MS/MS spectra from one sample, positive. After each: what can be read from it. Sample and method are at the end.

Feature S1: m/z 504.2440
81.0705 (43)[C6H9+]  97.0289 (55)[C5H5O2+]  97.0653 (26)[C6H9O+]  105.0702 (30)[C8H9+]  107.0860 (48)[C8H11+]  109.0651 (58)[C7H9O+]  109.1015 (56)[C8H13+]  119.0340 (26)[C4H7O4+]  121.1014 (49)[C9H13+]  133.1012 (61)[C10H13+]  153.0912 (33)[C9H13O2+]  173.1328 (44)[C13H17+]  191.1431 (52)[C13H19O+]  209.1535 (100)[C13H21O2+]
Assignment: Likely formula C23H34O11 ([M+NH4]+, ion C23H38NO11+). CE 27.5.

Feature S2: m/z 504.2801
67.0550 (28)[C5H7+]  81.0705 (59)[C6H9+]  91.0544 (34)[C7H7+]  93.0704 (100)[C7H9+]  95.0860 (54)[C7H11+]  105.0702 (43)[C8H9+]  107.0859 (50)[C8H11+]  109.1014 (57)[C8H13+]  111.0810 (25)[C7H11O+]  119.0858 (42)[C9H11+]  133.1010 (31)[C10H13+]  135.1169 (46)[C10H15+]  147.1167 (48)[C11H15+]  203.1795 (66)[C15H23+]
Assignment: Likely formula C24H38O10 ([M+NH4]+, ion C24H42NO10+). CE 27.5.

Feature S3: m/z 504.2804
67.0548 (32)[C5H7+]  81.0705 (76)[C6H9+]  93.0701 (85)[C7H9+]  95.0860 (53)[C7H11+]  105.0182 (32)[C3H5O4+]  105.0703 (80)[C8H9+]  107.0858 (50)[C8H11+]  109.1015 (92)[C8H13+]  119.0856 (49)[C9H11+]  121.1012 (38)[C9H13+]  133.1014 (37)[C10H13+]  135.1165 (33)[C10H15+]  147.1166 (38)[C11H15+]  203.1794 (100)[C15H23+]
Assignment: Likely formula C24H38O10 ([M+NH4]+, ion C24H42NO10+). CE 27.5.

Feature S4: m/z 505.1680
173.0580 (2)[C9H10NaO2+]  199.1124 (2)[C14H15O+]  239.1042 (2)  243.1032 (2)  257.0795 (2)[C13H14NaO4+]  257.1151 (15)[C14H18NaO3+]  285.1097 (2)[C15H18NaO4+]  289.0531 (3)[C9H14NaO9+]  300.1055 (2)  419.1675 (10)[C20H28NaO8+]  461.1779 (42)[C22H30NaO9+]  462.1793 (2)  487.1583 (2)[C23H28NaO10+]  505.1673 (100)[C23H30NaO11+ precursor]
Assignment: Likely formula C23H30O11 ([M+Na]+, ion C23H30NaO11+). CE 27.5.

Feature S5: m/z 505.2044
203.0529 (3)  239.1413 (2)  243.0479 (4)[C8H12NaO7+]  245.0627 (9)[C8H14NaO7+]  257.1519 (4)[C15H22NaO2+]  287.0373 (24)[C9H12NaO9+]  289.0528 (71)[C9H14NaO9+]  419.2052 (5)[C21H32NaO7+]  461.2149 (30)[C23H34NaO8+]  505.2043 (100)[C24H34NaO10+ precursor]
Assignment: Likely formula C24H34O10 ([M+Na]+, ion C24H34NaO10+). Class: Prenol lipids. CE 27.5.

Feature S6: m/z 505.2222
55.0551 (11)[C4H7+]  83.0498 (63)[C5H7O+]  145.0647 (6)[C10H9O+]  161.0598 (9)[C10H9O2+]  189.0909 (53)[C12H13O2+]  197.0960 (7)[C14H13O+]  199.0753 (9)[C13H11O2+]  201.0910 (100)[C13H13O2+]  225.0908 (12)[C15H13O2+]  271.1331 (6)[C17H19O3+]  331.1327 (10)[C22H19O3+]  413.1745 (63)[C27H25O4+]  431.1853 (13)[C27H27O5+]  487.2097 (6)
Assignment: Composition C30H33O7+; not identified further. CE 27.5.

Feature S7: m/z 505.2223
55.0551 (9)[C4H7+]  83.0498 (54)[C5H7O+]  145.0283 (5)[C9H5O2+]  171.0804 (5)[C12H11O+]  177.0546 (10)[C10H9O3+]  188.0837 (5)  189.0909 (36)[C12H13O2+]  199.0759 (5)[C13H11O2+]  201.0909 (100)[C13H13O2+]  225.0909 (5)[C15H13O2+]  271.1328 (5)[C17H19O3+]  331.1324 (5)[C22H19O3+]  413.1743 (32)[C27H25O4+]  431.1849 (13)[C27H27O5+]
Assignment: Composition C30H33O7+; not identified further. CE 27.5.

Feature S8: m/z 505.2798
81.0705 (67)[C6H9+]  85.0290 (44)[C4H5O2+]  95.0860 (53)[C7H11+]  105.0702 (40)[C8H9+]  107.0858 (33)[C8H11+]  119.0857 (57)[C9H11+]  123.1169 (35)[C9H15+]  145.1012 (39)[C11H13+]  147.1167 (38)[C11H15+]  159.1168 (44)[C12H15+]  161.1324 (47)[C12H17+]  173.1324 (51)[C13H17+]  187.1480 (36)[C14H19+]  505.2798 (100)[C28H41O8+ precursor]
Assignment: Level 4: C28H41O8+. CE 27.5.

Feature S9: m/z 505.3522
67.0550 (100)[C5H7+]  79.0548 (24)[C6H7+]  81.0705 (33)[C6H9+]  91.0547 (35)[C7H7+]  93.0704 (29)[C7H9+]  105.0702 (32)[C8H9+]  109.1015 (67)[C8H13+]  119.0857 (31)[C9H11+]  133.1012 (21)[C10H13+]  147.1167 (24)[C11H15+]  195.0028 (44)  229.1432 (43)[C12H21O4+]  259.2055 (44)[C18H27O+]  333.2421 (21)[C21H33O3+]
Assignment: Composition C30H49O6+; not identified further. CE 27.5.

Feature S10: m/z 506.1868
69.0342 (69)[C4H5O+]  81.0342 (21)[C5H5O+]  85.0290 (79)[C4H5O2+]  87.0082 (27)[C3H3O3+]  87.0447 (17)[C4H7O2+]  91.0547 (100)[C7H7+]  97.0288 (68)[C5H5O2+]  105.0186 (39)[C3H5O4+]  109.0287 (27)[C6H5O2+]  115.0392 (22)[C5H7O3+]  127.0390 (45)[C6H7O3+]  133.0495 (19)[C5H9O4+]  145.0494 (19)[C6H9O4+]  150.0757 (19)[C5H12NO4+]
Assignment: Likely formula C21H28O13 ([M+NH4]+, ion C21H32NO13+). CE 27.5.

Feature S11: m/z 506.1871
85.0290 (12)[C4H5O2+]  91.0548 (7)[C7H7+]  119.0494 (19)[C8H7O+]  145.0496 (4)  147.0440 (100)[C9H7O2+]  165.0547 (48)[C9H9O3+]
Assignment: Likely formula C21H28O13 ([M+NH4]+, ion C21H32NO13+). Class: Cinnamic acids and derivatives. CE 27.5.
Chance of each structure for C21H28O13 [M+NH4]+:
  O=C(C=Cc1ccc(OC2OC(CO)C(O)C(O)C2O)cc1)OC1OC(CO)C(O)C(O)C1O (in silico): 0.20
  something else: 0.80

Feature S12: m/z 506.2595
81.0705 (36)[C6H9+]  85.0290 (27)[C4H5O2+]  95.0496 (37)[C6H7O+]  101.0237 (58)[C4H5O3+]  107.0858 (40)[C8H11+]  109.0651 (48)[C7H9O+]  109.1014 (52)[C8H13+]  119.0340 (100)[C4H7O4+]  121.1013 (40)[C9H13+]  127.0391 (30)[C6H7O3+]  133.1012 (75)[C10H13+]  173.1325 (44)[C13H17+]  191.1427 (46)[C13H19O+]  209.1535 (97)[C13H21O2+]
Assignment: Likely formula C23H36O11 ([M+NH4]+, ion C23H40NO11+). CE 27.5.

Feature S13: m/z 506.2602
81.0705 (35)[C6H9+]  101.0238 (44)[C4H5O3+]  105.0702 (25)[C8H9+]  107.0860 (31)[C8H11+]  109.0652 (38)[C7H9O+]  109.1015 (54)[C8H13+]  119.0341 (94)[C4H7O4+]  121.1014 (36)[C9H13+]  127.0391 (27)[C6H7O3+]  133.1012 (68)[C10H13+]  153.0910 (25)[C9H13O2+]  173.1324 (35)[C13H17+]  191.1429 (42)[C13H19O+]  209.1535 (100)[C13H21O2+]
Assignment: Composition C23H40NO11+; not identified further. CE 27.5.

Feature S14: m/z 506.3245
60.0816 (7)[C3H10N+]  71.0737 (4)  86.0970 (33)[C5H12N+]  98.9846 (4)  124.9999 (22)[C2H6O4P+]  184.0733 (100)[C5H15NO4P+]
Assignment: Level 3: LPC 17:2 | C25H48NO7P | [M+H]+. CE 27.5.

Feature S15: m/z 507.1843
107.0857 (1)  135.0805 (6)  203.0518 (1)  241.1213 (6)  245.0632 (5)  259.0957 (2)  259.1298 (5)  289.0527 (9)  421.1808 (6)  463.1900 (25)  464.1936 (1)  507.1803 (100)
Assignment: No confident match or formula. CE 27.5.

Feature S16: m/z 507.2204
85.0654 (7)[C5H9O+]  168.1388 (4)  245.0633 (10)[C8H14NaO7+]  287.0379 (6)[C9H12NaO9+]  289.0529 (100)[C9H14NaO9+]  463.2303 (21)[C23H36NaO8+]  489.2100 (8)[C24H34NaO9+]  507.2202 (63)[C24H36NaO10+ precursor]
Assignment: Likely formula C24H36O10 ([M+Na]+, ion C24H36NaO10+). Class: Prenol lipids. CE 27.5.

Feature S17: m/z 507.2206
105.0702 (1)[C8H9+]  185.0427 (1)  227.0523 (3)[C8H12NaO6+]  241.0861 (1)[C15H13O3+]  245.0629 (4)[C8H14NaO7+]  259.0961 (1)[C15H15O4+]  259.1668 (4)[C15H24NaO2+]  271.0418 (1)  289.0530 (4)[C9H14NaO9+]  421.2192 (8)[C21H34NaO7+]  445.2193 (2)[C23H34NaO7+]  463.2297 (21)[C23H36NaO8+]  489.2088 (1)[C24H34NaO9+]  507.2200 (100)[C24H36NaO10+ precursor]
Assignment: Likely formula C24H36O10 ([M+Na]+, ion C24H36NaO10+). Class: Prenol lipids. CE 27.5.

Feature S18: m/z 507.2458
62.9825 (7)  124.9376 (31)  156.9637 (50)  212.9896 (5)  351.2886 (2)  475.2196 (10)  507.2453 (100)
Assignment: Unknown. CE 27.5.

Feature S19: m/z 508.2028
85.0290 (10)[C4H5O2+]  97.0289 (3)  103.0546 (31)[C8H7+]  107.0495 (8)[C7H7O+]  131.0492 (64)[C9H7O+]  145.0495 (4)  149.0597 (100)[C9H9O2+]  311.1122 (4)[C15H19O7+]
Assignment: Likely formula C21H30O13 ([M+NH4]+, ion C21H34NO13+). Class: Organooxygen compounds. CE 27.5.

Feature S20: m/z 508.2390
55.0551 (19)[C4H7+]  81.0704 (18)[C6H9+]  93.0704 (17)[C7H9+]  95.0495 (18)[C6H7O+]  97.0288 (40)[C5H5O2+]  97.0654 (16)[C6H9O+]  107.0860 (35)[C8H11+]  109.0651 (19)[C7H9O+]  109.1013 (23)[C8H13+]  121.1014 (21)[C9H13+]  133.1011 (53)[C10H13+]  173.1328 (33)[C13H17+]  191.1433 (45)[C13H19O+]  209.1535 (100)[C13H21O2+]
Assignment: Ion formula probably C22H38NO12+. CE 27.5.

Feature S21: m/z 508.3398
83.0735 (7)  98.0968 (84)[C6H12N+]  116.1072 (3)  184.0732 (6)[C5H15NO4P+]  196.0732 (100)[C6H15NO4P+]
Assignment: Composition C25H51NO7P+; not identified further. Class: Glycerophospholipids. CE 27.5.

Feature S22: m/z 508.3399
58.0659 (4)[C3H8N+]  83.0736 (11)  98.0969 (85)[C6H12N+]  116.1072 (100)[C6H14NO+]  196.0733 (54)[C6H15NO4P+]  490.3290 (5)  508.3398 (20)[C25H51NO7P+ precursor]
Assignment: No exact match. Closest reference: LPC 16:0 ([M]+ 496.3398), shifted by +12.0000 (+C). Ion formula C25H51NO7P+. Treat the relationship as a lead only. CE 27.5.

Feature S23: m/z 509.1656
151.0389 (3)  161.0598 (3)  175.0754 (10)[C11H11O2+]  176.0831 (14)[C11H12O2+•]  177.0544 (4)  191.0703 (28)[C11H11O3+]  203.0702 (6)[C12H11O3+]  204.0781 (19)[C12H12O3+•]  215.1064 (5)[C14H15O2+]  228.0779 (26)[C14H12O3+•]  243.1015 (63)[C15H15O3+]  261.1121 (100)[C15H17O4+]  465.1746 (5)  509.1653 (25)[C24H29O12+ precursor]
Assignment: Composition C24H29O12+; not identified further. CE 27.5.

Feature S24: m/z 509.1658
175.0754 (11)[C11H11O2+]  176.0832 (14)[C11H12O2+•]  177.0546 (4)  191.0703 (27)[C11H11O3+]  200.0831 (4)  203.0703 (5)[C12H11O3+]  204.0780 (20)[C12H12O3+•]  215.1067 (5)[C14H15O2+]  228.0780 (26)[C14H12O3+•]  243.1015 (62)[C15H15O3+]  261.1122 (100)[C15H17O4+]  262.1159 (3)  465.1750 (5)[C23H29O10+]  509.1653 (27)[C24H29O12+ precursor]
Assignment: Composition C24H29O12+; not identified further. CE 27.5.

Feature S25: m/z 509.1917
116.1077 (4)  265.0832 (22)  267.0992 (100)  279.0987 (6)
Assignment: No confident match or formula. CE 27.5.

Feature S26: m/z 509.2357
203.0521 (3)  245.0631 (9)[C8H14NaO7+]  287.0369 (20)[C9H12NaO9+]  289.0526 (100)[C9H14NaO9+]  465.2448 (11)  491.2249 (8)[C24H36NaO9+]  509.2355 (67)[C24H38NaO10+ precursor]
Assignment: Likely formula C24H38O10 ([M+Na]+, ion C24H38NaO10+). CE 27.5.

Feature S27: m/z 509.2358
203.0534 (3)  243.0476 (9)[C8H12NaO7+]  245.0633 (10)[C8H14NaO7+]  261.1824 (6)[C15H26NaO2+]  287.0372 (75)[C9H12NaO9+]  289.0528 (90)[C9H14NaO9+]  447.2320 (7)  465.2455 (9)[C23H38NaO8+]  491.2252 (100)[C24H36NaO9+]  492.2294 (5)  509.2365 (57)[C24H38NaO10+ precursor]
Assignment: Likely formula C24H38O10 ([M+Na]+, ion C24H38NaO10+). CE 27.5.

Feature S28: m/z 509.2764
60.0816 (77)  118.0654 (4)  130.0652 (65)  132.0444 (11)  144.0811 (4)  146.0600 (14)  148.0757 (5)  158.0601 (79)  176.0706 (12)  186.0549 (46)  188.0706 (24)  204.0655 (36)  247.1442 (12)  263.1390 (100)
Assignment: No annotation. CE 27.5.

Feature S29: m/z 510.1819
61.0291 (10)[C2H5O2+]  69.0343 (15)[C4H5O+]  85.0290 (100)[C4H5O2+]  91.0393 (14)[C3H7O3+]  93.0340 (9)[C6H5O+]  97.0288 (25)[C5H5O2+]  111.0445 (13)[C6H7O2+]  125.0598 (17)[C7H9O2+]  127.0390 (29)[C6H7O3+]  145.0495 (46)[C6H9O4+]  151.0388 (13)[C8H7O3+]  163.0599 (17)[C6H11O5+]  169.0493 (69)[C8H9O4+]  194.1179 (16)[C11H16NO2+]
Assignment: Composition C20H32NO14+; not identified further. CE 27.5.

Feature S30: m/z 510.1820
61.0292 (4)  65.0394 (15)[C5H5+]  69.0342 (5)[C4H5O+]  85.0290 (24)[C4H5O2+]  93.0341 (15)[C6H5O+]  97.0290 (6)[C5H5O2+]  110.0366 (5)  111.0445 (37)[C6H7O2+]  125.0600 (30)[C7H9O2+]  127.0389 (4)[C6H7O3+]  145.0495 (10)[C6H9O4+]  151.0389 (20)[C8H7O3+]  169.0496 (100)[C8H9O4+]  177.0548 (4)[C10H9O3+]
Assignment: Composition C20H32NO14+; not identified further. CE 27.5.

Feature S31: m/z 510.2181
81.0341 (35)[C5H5O+]  85.0290 (45)[C4H5O2+]  93.0705 (14)[C7H9+]  97.0287 (15)[C5H5O2+]  105.0701 (30)[C8H9+]  109.0652 (41)[C7H9O+]  121.1012 (18)[C9H13+]  123.0806 (33)[C8H11O+]  133.0648 (29)[C9H9O+]  145.0498 (15)[C6H9O4+]  151.0753 (100)[C9H11O2+]  169.0861 (16)[C9H13O3+]  180.0652 (39)[C9H10NO3+]  209.1538 (15)[C13H21O2+]
Assignment: Composition C21H36NO13+; not identified further. CE 27.5.

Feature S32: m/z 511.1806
145.0649 (4)  161.0596 (9)[C10H9O2+]  175.0752 (6)[C11H11O2+]  187.0757 (3)  205.0858 (3)  215.0701 (6)[C13H11O3+]  225.0908 (6)[C15H13O2+]  243.1018 (6)[C15H15O3+]  245.1172 (33)[C15H17O3+]  263.1277 (100)[C15H19O4+]
Assignment: Composition C24H31O12+; not identified further. CE 27.5.

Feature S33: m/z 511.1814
55.0551 (15)[C4H7+]  81.0341 (7)[C5H5O+]  83.0498 (64)[C5H7O+]  85.0290 (11)[C4H5O2+]  91.0547 (12)[C7H7+]  100.1126 (9)  105.0702 (6)[C8H9+]  117.0702 (9)[C9H9+]  119.0858 (11)[C9H11+]  127.0395 (10)[C6H7O3+]  145.0649 (81)[C10H9O+]  149.0961 (60)[C10H13O+]  189.0910 (100)[C12H13O2+]  263.1287 (10)[C15H19O4+]
Assignment: Ion formula probably C24H31O12+. CE 27.5.

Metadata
Source given for the study: Leonurus japonicus
Mass spectrometer: Q Exactive
Title: Reference metabolome of Leonurus japonicus, several tissues, redundant spectra removed
